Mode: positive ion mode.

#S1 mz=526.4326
(57.070 11) <C4H9+>,(71.086 11) <C5H11+>,(85.101 7) <C6H13+>,(87.044 3),
(89.060 100),(90.063 3),(133.086 64),(134.089 4),
(177.112 15),(221.138 3),(239.149 3),(283.175 3),
(327.201 31) <C14H31O8+>,(328.204 4)
Annotation: Likely formula C27H56O8 ([M+NH4]+, ion C27H60NO8+). Class: Organooxygen compounds. Observed at 288 s.
Structure candidates for C27H56O8 [M+NH4]+, most likely first: CCCCCCCCCCCCCOCCOCCOCCOCCOCCOCCOCCO (19%) | CCCCCCCCCCCC(C)OCCOCCOCCOCCOCCOCCOCCO (in silico) (10%) | none of these (71%)

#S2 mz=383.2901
(57.070 8) <C4H9+>,(59.050 9) <C3H7O+>,(71.086 5) <C5H11+>,(87.044 5) <C4H7O2+>,
(90.977 5),(121.101 14) <C9H13+>,(134.096 5) <C9H12N+>,(149.096 14) <C10H13O+>,
(167.107 19) <C10H15O2+>,(176.107 17) <C11H14NO+>,(194.117 100) <C11H16NO2+>,(195.121 8),
(212.128 61) <C11H18NO3+>,(213.131 5)
Annotation: Likely formula C21H35NO4 ([M+NH4]+, ion C21H39N2O4+). Observed at 290 s.

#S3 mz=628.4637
(57.070 21) <C4H9+>,(71.086 10) <C5H11+>,(73.029 100) <C3H5O2+>,(85.101 21) <C6H13+>,
(89.060 47) <C4H9O2+>,(96.948 5),(113.901 5),(133.086 32) <C6H13O3+>,
(146.847 6),(153.887 5),(217.025 6),(372.834 6)
Annotation: Likely formula C31H62O11 ([M+NH4]+, ion C31H66NO11+). Observed at 295 s.

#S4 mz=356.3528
(57.070 23) <C4H9+>,(69.070 31) <C5H9+>,(71.086 19) <C5H11+>,(81.070 25) <C6H9+>,
(83.086 38) <C6H11+>,(95.085 23) <C7H11+>,(97.101 38) <C7H13+>,(109.101 17) <C8H13+>,
(111.117 20) <C8H15+>,(135.117 19) <C10H15+>,(303.304 19) <C22H39+ (loss of 2 H2O + NH3)>,(321.314 34) <C22H41O+ (loss of H2O + NH3)>,
(338.341 100) <C22H44NO+ (loss of H2O)>,(339.346 27)
Annotation: Ion formula C22H46NO2+; adduct and structure open. Class: Fatty Acyls. Observed at 297 s.

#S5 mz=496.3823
(57.070 41) <C4H9+>,(64.978 6),(71.086 31) <C5H11+>,(73.029 63) <C3H5O2+>,
(80.948 8),(85.101 21) <C6H13+>,(87.044 6) <C4H7O2+>,(89.060 100) <C4H9O2+>,
(90.977 7),(107.967 5),(133.086 49) <C6H13O3+>,(177.113 16) <C8H17O4+>,
(283.174 28) <C12H27O7+>,(451.363 7) <C24H51O7+ (loss of CH3NO)>
Annotation: Likely formula C25H50O8 ([M+NH4]+, ion C25H54NO8+). Observed at 300 s.
Structure candidates for C25H50O8 [M+NH4]+, most likely first: CCCCCCCCCCCCOCCOCCOCCOCCOCCOCCOC=O (in silico) (18%) | none of these (82%)

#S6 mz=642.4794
(57.070 30) <C4H9+>,(64.978 12),(71.086 40) <C5H11+>,(73.029 100) <C3H5O2+>,
(85.101 9) <C6H13+>,(87.044 8) <C4H7O2+>,(89.060 50) <C4H9O2+>,(113.868 6),
(133.086 43) <C6H13O3+>,(177.112 8) <C8H17O4+>,(179.899 6),(302.300 7),
(502.313 7)
Annotation: Likely formula C32H64O11 ([M+NH4]+, ion C32H68NO11+). Observed at 300 s.
Structure candidates for C32H64O11 [M+NH4]+, most likely first: CCCCCCCCCCCCCOCCOCCOCCOCCOCCOCCOCCOCCOCCOC=O (in silico) (15%) | CCCCCCCCCCCCCOCCOCCOCCOCCOCCOCCOCCOCCOCCC(=O)O (5%) | none of these (80%)

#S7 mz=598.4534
(57.070 29) <C4H9+>,(59.050 7) <C3H7O+>,(64.978 18),(71.086 24) <C5H11+>,
(73.029 100) <C3H5O2+>,(85.101 22) <C6H13+>,(89.060 75) <C4H9O2+>,(90.977 9),
(97.101 8) <C7H13+>,(133.086 40) <C6H13O3+>,(155.847 5),(177.112 10) <C8H17O4+>,
(200.952 6),(371.230 6)
Annotation: Likely formula C30H60O10 ([M+NH4]+, ion C30H64NO10+). Class: Carboxylic acids and derivatives. Observed at 300 s.
Structure candidates for C30H60O10 [M+NH4]+, most likely first: CCCCCCCCCCCCCOCCOCCOCCOCCOCCOCCOCCOCCOC=O (in silico) (18%) | CCCCCCCCCCCCCOCCOCCOCCOCCOCCOCCOCCOCCC(=O)O (4%) | none of these (78%)

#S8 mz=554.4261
(57.070 27) <C4H9+>,(64.978 9),(71.086 47) <C5H11+>,(73.029 100) <C3H5O2+>,
(80.948 5),(85.101 23) <C6H13+>,(89.060 95) <C4H9O2+>,(133.086 49) <C6H13O3+>,
(149.123 5),(177.112 11) <C8H17O4+>,(327.201 22) <C14H31O8+>,(447.343 5)
Annotation: Likely formula C28H56O9 ([M+NH4]+, ion C28H60NO9+). Observed at 303 s.
Structure candidates for C28H56O9 [M+NH4]+, most likely first: CCCCCCCCCCCCCC(=O)OCCOCCOCCOCCOCCOCCOCCO (25%) | none of these (75%)

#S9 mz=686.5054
(57.070 27) <C4H9+>,(71.086 24) <C5H11+>,(73.029 100) <C3H5O2+>,(73.065 6) <C4H9O+>,
(85.101 8) <C6H13+>,(87.044 5) <C4H7O2+>,(89.060 60) <C4H9O2+>,(117.091 7) <C6H13O2+>,
(133.086 24) <C6H13O3+>,(174.979 5),(349.233 5),(519.734 5),
(650.150 4),(671.701 5)
Annotation: Likely formula C34H68O12 ([M+NH4]+, ion C34H72NO12+). Class: Carboxylic acids and derivatives. Observed at 304 s.
Structure candidates for C34H68O12 [M+NH4]+, most likely first: CCCCCCCCCCCCCOCCOCCOCCOCCOCCOCCOCCOCCOCCOCCC(=O)O (17%) | CCCCCCCCCCCCCOCCOCCOCCOCCOCCOCCOCCOCCOCCOCCOC=O (in silico) (12%) | none of these (71%)

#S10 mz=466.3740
(57.070 44) <C4H9+>,(71.086 44) <C5H11+>,(73.029 76) <C3H5O2+>,(80.948 9),
(85.101 25) <C6H13+>,(89.060 100),(99.117 5) <C7H15+>,(133.086 90),
(151.096 6) <C6H15O4+>,(177.112 18),(239.149 78) <C10H23O6+>,(240.151 8),
(377.328 5) <C21H45O5+ (loss of C3H7NO2)>,(421.352 19) <C23H49O6+ (loss of CH3NO)>
Annotation: Likely formula C24H48O7 ([M+NH4]+, ion C24H52NO7+). Observed at 306 s.
Structure candidates for C24H48O7 [M+NH4]+, most likely first: CCCCCCCCCCCCCC(=O)OCCOCCOCCOCCOCCO (7%) | CCCCCCCCCCCCCOCCOCCOCCOCCOCCOC=O (in silico) (7%) | CCCCCCCCCCCCOCCOCCOCCOCCOCCOC(C)=O (4%) | none of these (82%)

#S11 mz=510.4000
(57.070 37) <C4H9+>,(71.086 28) <C5H11+>,(73.029 64) <C3H5O2+>,(80.948 11),
(85.101 12) <C6H13+>,(87.044 11) <C4H7O2+>,(89.060 100) <C4H9O2+>,(90.977 30),
(133.086 62) <C6H13O3+>,(177.113 14) <C8H17O4+>,(202.122 12) <C13H16NO+>,(248.129 30),
(266.139 34),(283.175 37) <C12H27O7+>
Annotation: Likely formula C26H52O8 ([M+NH4]+, ion C26H56NO8+). Class: Carboxylic acids and derivatives. Observed at 315 s.
Structure candidates for C26H52O8 [M+NH4]+, most likely first: CCCCCCCCCCCCCOCCOCCOCCOCCOCCOCCOC=O (in silico) (5%) | CCCCCCCCCCCCCC(=O)OCCOCCOCCOCCOCCOCCO (5%) | none of these (90%)

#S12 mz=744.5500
(57.070 6) <C4H9+>,(67.055 7) <C5H7+>,(71.086 13) <C5H11+>,(73.029 42) <C3H5O2+>,
(81.070 8) <C6H9+>,(83.086 7) <C6H11+>,(85.101 6) <C6H13+>,(86.097 14) <C5H12N+>,
(89.060 21),(95.086 8) <C7H11+>,(109.101 8) <C8H13+>,(121.101 6) <C9H13+>,
(184.074 100) <C5H15NO4P+>,(603.535 18) <C39H71O4+>
Annotation: Level 4: C41H79NO8P+. Observed at 316 s.

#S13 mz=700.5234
(57.070 24) <C4H9+>,(59.050 24) <C3H7O+>,(69.070 8) <C5H9+>,(71.086 24) <C5H11+>,
(73.029 100) <C3H5O2+>,(85.101 14) <C6H13+>,(87.044 33) <C4H7O2+>,(89.060 54) <C4H9O2+>,
(95.086 9) <C7H11+>,(133.086 29) <C6H13O3+>,(205.104 8),(332.734 7),
(337.273 24) <C21H37O3+>,(489.210 6)
Annotation: Likely formula C35H70O12 ([M+NH4]+, ion C35H74NO12+). Observed at 317 s.
Structure candidates for C35H70O12 [M+NH4]+, most likely first: CCCCCCCCCCCCOCCOCCOCCOCCOCCOCCOCCOCCOCCOCCC(=O)OCC (10%) | CCCCCCCCCCCCCOCCOCCOCCOCCOCCOCCOCCOCCOCCOCCC(=O)OC (7%) | none of these (83%)

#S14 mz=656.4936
(57.070 12) <C4H9+>,(59.050 25) <C3H7O+>,(64.978 9),(71.086 20) <C5H11+>,
(73.029 100) <C3H5O2+>,(80.948 7),(85.101 8) <C6H13+>,(87.044 6) <C4H7O2+>,
(89.060 64) <C4H9O2+>,(90.977 7),(117.091 9) <C6H13O2+>,(133.086 13) <C6H13O3+>,
(177.112 10) <C8H17O4+>,(422.071 7)
Annotation: Likely formula C33H66O11 ([M+NH4]+, ion C33H70NO11+). Observed at 319 s.
Structure candidates for C33H66O11 [M+NH4]+, most likely first: CCCCCCCCCCCCCOCCOCCOCCOCCOCCOCCOCCOCCOCCC(=O)OC (5%) | CCCCCCCCCCCCCOCCOCCOCCOCCOCCOCCOCCOCCOCCOC(C)=O (5%) | CCCCCCCCCCOCCOCCOCCOCCOCCOCCOCCOCCOCCC(=O)OC(C)(C)C (3%) | none of these (87%)

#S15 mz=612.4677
(57.070 21) <C4H9+>,(64.978 4),(71.086 21) <C5H11+>,(73.029 100) <C3H5O2+>,
(85.101 17) <C6H13+>,(89.060 83) <C4H9O2+>,(117.091 5) <C6H13O2+>,(133.086 32) <C6H13O3+>,
(177.113 7) <C8H17O4+>,(204.988 5),(340.980 4),(355.957 5),
(567.436 6),(612.466 5) <C31H66NO10+ (precursor)>
Annotation: Likely formula C31H62O10 ([M+NH4]+, ion C31H66NO10+). Observed at 319 s.

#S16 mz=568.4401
(57.070 32) <C4H9+>,(59.050 7) <C3H7O+>,(71.086 42) <C5H11+>,(73.029 82) <C3H5O2+>,
(85.101 22) <C6H13+>,(87.044 10) <C4H7O2+>,(89.060 100) <C4H9O2+>,(90.976 8),
(133.086 53) <C6H13O3+>,(177.112 11) <C8H17O4+>,(184.888 6),(281.294 9),
(282.278 36) <C18H36NO+>,(327.202 10) <C14H31O8+>
Annotation: Ion formula C29H62NO9+; adduct and structure open. Class: Carboxylic acids and derivatives. Observed at 321 s.

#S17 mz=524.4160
(57.070 28) <C4H9+>,(64.978 4),(71.086 32) <C5H11+>,(73.029 66) <C3H5O2+>,
(80.948 4),(85.101 23) <C6H13+>,(87.044 4) <C4H7O2+>,(89.060 100),
(133.086 50),(177.112 14),(184.889 17),(252.876 11),
(283.174 39) <C12H27O7+>,(479.396 12) <C26H55O7+ (loss of CH3NO)>
Annotation: Likely formula C27H54O8 ([M+NH4]+, ion C27H58NO8+). Class: Carboxylic acids and derivatives. Observed at 322 s.
Structure candidates for C27H54O8 [M+NH4]+, most likely first: CCCCCCCCCCCCCCOCCOCCOCCOCCOCCOCCOC=O (in silico) (14%) | none of these (86%)

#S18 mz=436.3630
(57.070 24) <C4H9+>,(71.086 30) <C5H11+>,(73.029 81) <C3H5O2+>,(80.948 6),
(85.101 18) <C6H13+>,(89.060 100),(107.070 7) <C4H11O3+>,(133.086 44),
(162.998 8),(177.112 6),(184.889 6),(195.123 73) <C8H19O5+>,
(223.118 5) <C9H19O6+>,(391.343 7) <C22H47O5+ (loss of CH3NO)>
Annotation: Likely formula C23H46O6 ([M+NH4]+, ion C23H50NO6+). Class: Carboxylic acids and derivatives. Observed at 326 s.
Structure candidates for C23H46O6 [M+NH4]+, most likely first: CCCCCCCCCCCCCCOCCOCCOCCOCCOC=O (in silico) (21%) | none of these (79%)

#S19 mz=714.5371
(57.070 29) <C4H9+>,(60.024 6),(64.978 7),(69.070 6) <C5H9+>,
(71.086 11) <C5H11+>,(73.029 100) <C3H5O2+>,(81.070 7) <C6H9+>,(85.101 8) <C6H13+>,
(87.044 7) <C4H7O2+>,(89.060 43) <C4H9O2+>,(97.101 7) <C7H13+>,(133.086 14) <C6H13O3+>,
(191.166 7),(688.762 7)
Annotation: Likely formula C36H72O12 ([M+NH4]+, ion C36H76NO12+). Observed at 326 s.

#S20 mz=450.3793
(57.070 34) <C4H9+>,(71.086 40) <C5H11+>,(73.029 78) <C3H5O2+>,(85.101 19) <C6H13+>,
(87.044 4),(89.060 100),(107.070 4) <C4H11O3+>,(133.086 39),
(151.096 4) <C6H15O4+>,(177.112 4),(195.123 79) <C8H19O5+>,(196.126 5),
(223.118 7) <C9H19O6+>,(405.357 17) <C23H49O5+ (loss of CH3NO)>
Annotation: Likely formula C24H48O6 ([M+NH4]+, ion C24H52NO6+). Class: Carboxylic acids and derivatives. Observed at 334 s.
Structure candidates for C24H48O6 [M+NH4]+, most likely first: CCCCCCCCCCCCCCCOCCOCCOCCOCCOC=O (in silico) (20%) | none of these (80%)

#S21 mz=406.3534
(57.070 19) <C4H9+>,(64.978 2),(71.086 15) <C5H11+>,(73.029 100) <C3H5O2+>,
(85.101 6) <C6H13+>,(89.060 33),(133.086 12),(151.097 32) <C6H15O4+>,
(161.080 3),(179.091 12) <C7H15O5+>,(360.325 5),(372.414 3)
Annotation: Likely formula C22H44O5 ([M+NH4]+, ion C22H48NO5+). Observed at 335 s.
Structure candidates for C22H44O5 [M+NH4]+, most likely first: CCCCCCCCCCCCCCCOCCOCCOCCOC=O (in silico) (16%) | none of these (84%)

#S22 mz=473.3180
(57.070 6) <C4H9+>,(124.121 2),(155.147 2),(167.080 2),
(249.067 25) <C13H14O3P+>,(305.128 33) <C17H22O3P+>,(361.193 100) <C21H30O3P+>,(362.195 18),
(417.256 35) <C25H38O3P+ (loss of C4H8)>,(418.259 13),(473.319 3) <C29H46O3P+ (precursor)>
Annotation: Likely formula C29H45O3P ([M+H]+, ion C29H46O3P+). Class: Benzene and substituted derivatives. Observed at 341 s.
Structure candidates for C29H45O3P [M+H]+, most likely first: CC(C)(C)c1ccc(OP(C)(=O)Oc2ccc(C(C)(C)C)cc2C(C)(C)C)c(C(C)(C)C)c1 (25%) | bis(2,4-ditert-butylphenyl) methyl phosphite, COP(Oc1ccc(C(C)(C)C)cc1C(C)(C)C)Oc1ccc(C(C)(C)C)cc1C(C)(C)C (14%) | Cc1cc(C(C)(C)C)c(OP(O)Oc2ccc(C(C)(C)C)cc2C(C)(C)C)c(C(C)(C)C)c1 (11%) | none of these (50%)

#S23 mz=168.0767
(59.061 5) <C2H7N2+>,(85.040 13) <C3H5N2O+ (loss of C4H5NO)>,(89.060 5),(124.087 10) <C6H10N3+ (loss of CO2)>,
(125.071 5) <C6H9N2O+ (loss of HNCO)>,(125.082 33),(125.090 7),(125.972 5),
(126.066 44) <C5H8N3O+ (loss of C2H2O)>,(127.050 7) <C5H7N2O2+ (loss of C2H3N)>,(127.061 9),(150.066 100) <C7H8N3O+ (loss of H2O)>,
(151.070 8),(168.077 82) <C7H10N3O2+ (precursor)>
Annotation: Likely formula C7H9N3O2 ([M+H]+, ion C7H10N3O2+). Observed at 350 s.
Structure candidates for C7H9N3O2 [M+H]+, most likely first: N-(6-methoxypyrimidin-4-yl)acetamide, COc1cc(NC(C)=O)ncn1 (6%) | CC(=O)c1c(N)nc(C)[nH]c1=O (in silico) (4%) | N-(2-methyl-6-oxo-1H-pyrimidin-4-yl)acetamide, CC(=O)Nc1cc(=O)[nH]c(C)n1 (in silico) (3%) | none of these (87%)

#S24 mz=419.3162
(57.070 47) <C4H9+>,(71.086 100) <C5H11+>,(85.101 55) <C6H13+>,(89.060 74),
(100.900 6),(149.023 96) <C8H5O3+>,(151.097 29) <C6H15O4+>,(171.138 8) <C10H19O2+>,
(279.955 6),(282.753 7),(390.174 6)
Annotation: Formula only (level 4): C26H42O4, [M+H]+. Observed at 351 s.

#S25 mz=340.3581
(57.070 1) <C4H9+>,(71.049 1) <C4H7O+>,(71.086 1) <C5H11+>,(88.076 17) <C4H10NO+>,
(95.038 1),(95.085 1),(150.045 1),(217.972 1),
(340.357 100) <C22H46NO+ (precursor)>
Annotation: Likely formula C22H45NO ([M+H]+, ion C22H46NO+). Observed at 351 s.
Structure candidates for C22H45NO [M+H]+, most likely first: N-octadecylbutanamide, CCCCCCCCCCCCCCCCCCNC(=O)CCC (47%) | 2-methyl-N-octadecylpropanamide, CCCCCCCCCCCCCCCCCCNC(=O)C(C)C (4%) | none of these (49%)

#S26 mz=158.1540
(57.070 12) <C4H9+>,(60.045 3) <C2H6NO+ (loss of C7H14)>,(76.933 3),(98.060 9),
(99.080 9) <C6H11O+ (loss of C3H9N)>,(99.092 3),(100.076 21) <C5H10NO+ (loss of C4H10)>,(102.091 34) <C5H12NO+ (loss of C4H8)>,
(115.964 15),(116.045 5),(117.102 3),(117.959 14),
(133.975 3),(158.154 100) <C9H20NO+ (precursor)>
Annotation: Likely formula C9H19NO ([M+H]+, ion C9H20NO+). Observed at 363 s.

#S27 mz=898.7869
(67.055 81) <C5H7+>,(69.070 35) <C5H9+>,(79.054 21) <C6H7+>,(81.070 100) <C6H9+>,
(83.086 26) <C6H11+>,(93.070 36) <C7H9+>,(95.086 93) <C7H11+>,(97.101 23) <C7H13+>,
(107.086 26) <C8H11+>,(109.101 39) <C8H13+>,(121.101 27) <C9H13+>,(599.500 30),
(601.520 83) <C39H69O4+>,(602.520 19)
Annotation: Lipid: TG 54:5 (C57H100O6, [M+NH4]+). Observed at 369 s.

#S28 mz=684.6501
(60.045 100) <C2H6NO+>,(69.070 8) <C5H9+>,(81.070 8) <C6H9+>,(86.060 12) <C4H8NO+>,
(95.086 8) <C7H11+>,(97.101 9) <C7H13+>,(252.269 12) <C17H34N+>,(264.268 49) <C18H34N+>,
(265.249 12),(282.279 95) <C18H36NO+>,(283.282 17),(300.289 27) <C18H38NO2+>,
(666.640 32) <C42H84NO4+ (loss of H2O)>,(667.642 15)
Annotation: Ion formula C42H86NO5+; adduct and structure open. Class: Sphingolipids. Observed at 375 s.

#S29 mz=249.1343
(79.054 22) <C6H7+>,(81.070 60) <C6H9+>,(124.087 100) <C6H10N3+>,(125.071 19) <C6H9N2O+>,
(125.090 12),(148.087 16) <C8H10N3+>,(162.043 23) <C8H6N2O2+•>,(165.114 12) <C8H13N4+ (loss of C4H4O2)>,
(166.097 26) <C8H12N3O+ (loss of C4H5NO)>,(190.098 21) <C10H12N3O+ (loss of C2H5NO)>,(191.081 14) <C10H11N2O2+ (loss of C2H6N2)>,(207.124 42) <C10H15N4O+ (loss of C2H2O)>,
(208.108 23) <C10H14N3O2+ (loss of C2H3N)>,(249.135 26) <C12H17N4O2+ (precursor)>
Annotation: Ion formula C12H17N4O2+; adduct and structure open. Another ion of the same compound would help confirm this. Observed at 378 s.

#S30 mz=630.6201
(52.059 3),(59.050 24) <C3H7O+>,(59.995 3),(82.065 6) <C5H8N+>,
(252.268 7) <C17H34N+>,(264.269 100) <C18H34N+>,(265.272 27),(282.278 6) <C18H36NO+>,
(319.396 4),(430.138 5),(544.140 4)
Annotation: Lipid: Cer 18:1;O2/24:1 (C42H81NO3, [M+H-H2O]+). Observed at 386 s.

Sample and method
Mass spectrometer: Q Exactive
Method: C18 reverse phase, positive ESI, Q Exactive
Run type: blank
